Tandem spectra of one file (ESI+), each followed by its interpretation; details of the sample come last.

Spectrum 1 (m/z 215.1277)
197.1173:710[C11H17O3+ (loss of H2O)] 181.0860:550[C10H13O3+ (loss of CH6O)] 179.1067:528[C11H15O2+ (loss of 2 H2O)] 179.0705:746 155.1068:932[C9H15O2+ (loss of C2H4O2)] 151.0755:905[C9H11O2+ (loss of C2H8O2)] 127.1118:999[C8H15O+ (loss of C3H4O3)] 123.0805:584 95.0856:531[C7H11+] 81.0701:876[C6H9+]
Call: The ion is C11H19O4+. RT = 2.0 min

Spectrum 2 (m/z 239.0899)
239.0894:999[C10H16NaO5+ (precursor)] 221.1175:413 220.1337:307 203.1067:349 179.1065:291 161.0962:359 123.0805:297 109.0650:383[C7H9O+] 99.0441:599[C5H7O2+] 95.0492:315[C6H7O+]
Call: The ion is C10H16NaO5+. This ion alone may not settle the call. RT = 2.0 min

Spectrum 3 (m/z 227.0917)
227.0917:202[C11H15O5+ (precursor)] 209.0811:296[C11H13O4+ (loss of H2O)] 181.0497:999[C9H9O4+ (loss of C2H6O)] 167.1069:91 155.0704:856[C8H11O3+ (loss of C3H4O2)] 140.0469:452[C7H8O3+•] 125.0598:90[C7H9O2+] 123.0805:87 123.0441:112[C7H7O2+] 73.0287:414[C3H5O2+]
Call: Ion C11H15O5+, likely [M+H]+ of C11H14O5; structure open. Likely class: Organooxygen compounds. RT = 2.0 min.
Ranked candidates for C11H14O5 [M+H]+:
COc1cc(C(=O)CCO)cc(OC)c1O: 44%
COc1cc(C(=O)CCO)cc(CO)c1O: 3%
not listed: 53%

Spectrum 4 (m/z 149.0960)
149.0962:999[C10H13O+ (precursor)] 131.0856:212[C10H11+ (loss of H2O)] 122.0193:272 121.1012:174 121.0648:176[C8H9O+ (loss of C2H4)] 107.0856:368[C8H11+ (loss of C2H2O)] 105.0699:143[C8H9+ (loss of C2H4O)] 93.0700:209[C7H9+ (loss of C3H4O)] 91.0543:189[C7H7+ (loss of C3H6O)] 56.9653:105
Call: The ion is C10H13O+. RT = 2.0 min

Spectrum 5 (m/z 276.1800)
241.1436:947[C13H21O4+ (loss of H2O + NH3)] 241.1072:445 223.1331:999[C13H19O3+ (loss of 2 H2O + NH3)] 211.1329:329[C12H19O3+ (loss of CH7NO2)] 205.1225:584[C13H17O2+ (loss of H9NO3)] 111.0805:290[C7H11O+] 101.0598:380[C5H9O2+] 99.0441:616[C5H7O2+] 97.0649:335[C6H9O+] 95.0492:302[C6H7O+]
Call: Ion C13H26NO5+, likely [M+NH4]+ of C13H22O5; structure open. RT = 2.0 min

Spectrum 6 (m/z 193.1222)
193.1222:809[C12H17O2+ (precursor)] 175.1117:410[C12H15O+ (loss of H2O)] 165.1275:440[C11H17O+ (loss of CO)] 161.0598:531 147.1169:421[C11H15+ (loss of CH2O2)] 135.0804:689[C9H11O+ (loss of C3H6O)] 133.1012:999[C10H13+ (loss of C2H4O2)] 133.0649:566[C9H9O+ (loss of C3H8O)] 119.0856:442[C9H11+ (loss of C3H6O2)] 105.0700:718[C8H9+ (loss of C4H8O2)]
Call: The ion is C12H17O2+. RT = 2.0 min

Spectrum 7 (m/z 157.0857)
139.0755:357[C8H11O2+ (loss of H2O)] 125.0026:579 111.0805:999[C7H11O+ (loss of CH2O2)] 106.9920:214 97.0649:468[C6H9O+ (loss of C2H4O2)] 97.0077:221 93.0700:193[C7H9+ (loss of CH2O2 + H2O)] 69.0703:190[C5H9+ (loss of C3H4O3)] 56.9653:406 55.0184:142[C3H3O+]
Call: Ion C8H13O3+, likely [M+H]+ of C8H12O3; structure open. RT = 2.0 min

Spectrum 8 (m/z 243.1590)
207.1381:708[C13H19O2+ (loss of 2 H2O)] 153.0911:442[C9H13O2+ (loss of C4H10O2)] 149.0963:677[C10H13O+ (loss of C3H10O3)] 125.0962:350 123.0805:926 109.0649:344[C7H9O+] 107.0856:291[C8H11+] 99.0441:478[C5H7O2+] 95.0856:296[C7H11+] 95.0492:999[C6H7O+]
Call: The ion is C13H23O4+. RT = 2.0 min

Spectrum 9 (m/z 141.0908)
141.0911:171[C8H13O2+ (precursor)] 123.0805:393 113.9638:130 105.0700:134[C8H9+ (loss of 2 H2O)] 97.0649:517[C6H9O+ (loss of C2H4O)] 95.0856:999[C7H11+ (loss of CH2O2)] 95.0492:130[C6H7O+ (loss of C2H6O)] 81.0701:722[C6H9+ (loss of C2H4O2)] 79.0545:218[C6H7+ (loss of C2H6O2)] 67.0546:136[C5H7+ (loss of C3H6O2)]
Call: The ion is C8H13O2+. RT = 2.0 min

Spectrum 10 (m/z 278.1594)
243.1229:999[C12H19O5+ (loss of H2O + NH3)] 225.1491:130 187.0966:299[C9H15O4+ (loss of C3H9NO2)] 169.0860:173[C9H13O3+] 151.0756:381[C9H11O2+] 141.0911:235[C8H13O2+] 123.0805:687 99.0441:192[C5H7O2+] 95.0856:226[C7H11+] 81.0701:135[C6H9+]
Call: Ion C12H24NO6+, likely [M+NH4]+ of C12H20O6; structure open. RT = 2.0 min

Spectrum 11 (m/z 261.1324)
243.1228:399[C12H19O5+ (loss of H2O)] 187.0967:226[C9H15O4+ (loss of C3H6O2)] 169.0861:151[C9H13O3+ (loss of C3H8O3)] 159.1018:130[C8H15O3+] 151.0755:435[C9H11O2+] 141.0910:231[C8H13O2+] 123.0805:999 105.0700:122[C8H9+] 95.0856:427[C7H11+] 81.0701:199[C6H9+]
Call: Ion C12H21O6+, likely [M+H]+ of C12H20O6; structure open. RT = 2.0 min

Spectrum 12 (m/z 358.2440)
341.2174:155[C15H33O8+ (loss of NH3)] 283.1748:190[C12H27O7+ (loss of C3H9NO)] 239.1490:78[C10H23O6+] 195.1228:43[C8H19O5+] 177.1122:148[C8H17O4+] 147.1017:47[C7H15O3+] 133.0860:566[C6H13O3+] 103.0754:49[C5H11O2+] 89.0598:999[C4H9O2+] 59.0497:88[C3H7O+]
Call: Ion C15H36NO8+, likely [M+NH4]+ of C15H32O8; structure open. Likely class: Organooxygen compounds. RT = 2.0 min.
Ranked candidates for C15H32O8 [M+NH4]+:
COCCOCCOCCOCCOCCOCCOCCO: 30%
OCCCOCCOCCOCCOCCOCCOCCO: 19%
CC(O)COCCOCCOCCOCCOCCOCCO: 17%
CC(CO)OCCOCCOCCOCCOCCOCCO (in silico): 3%
not listed: 31%

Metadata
Sample origin: Homo sapiens
MS platform: Q Exactive
Preparation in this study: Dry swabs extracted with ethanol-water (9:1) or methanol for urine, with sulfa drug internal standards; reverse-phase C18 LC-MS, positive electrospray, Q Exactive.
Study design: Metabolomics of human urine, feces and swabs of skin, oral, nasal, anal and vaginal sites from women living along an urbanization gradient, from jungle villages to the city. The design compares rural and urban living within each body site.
Sample metadata: clinical group: healthy; method: C18 positive ESI, Q Exactive; extract: ethanol-water (9:1); material: vagina
Title: Amerindians UrbanizationGradient
Keywords: feces, urine, skin, urban
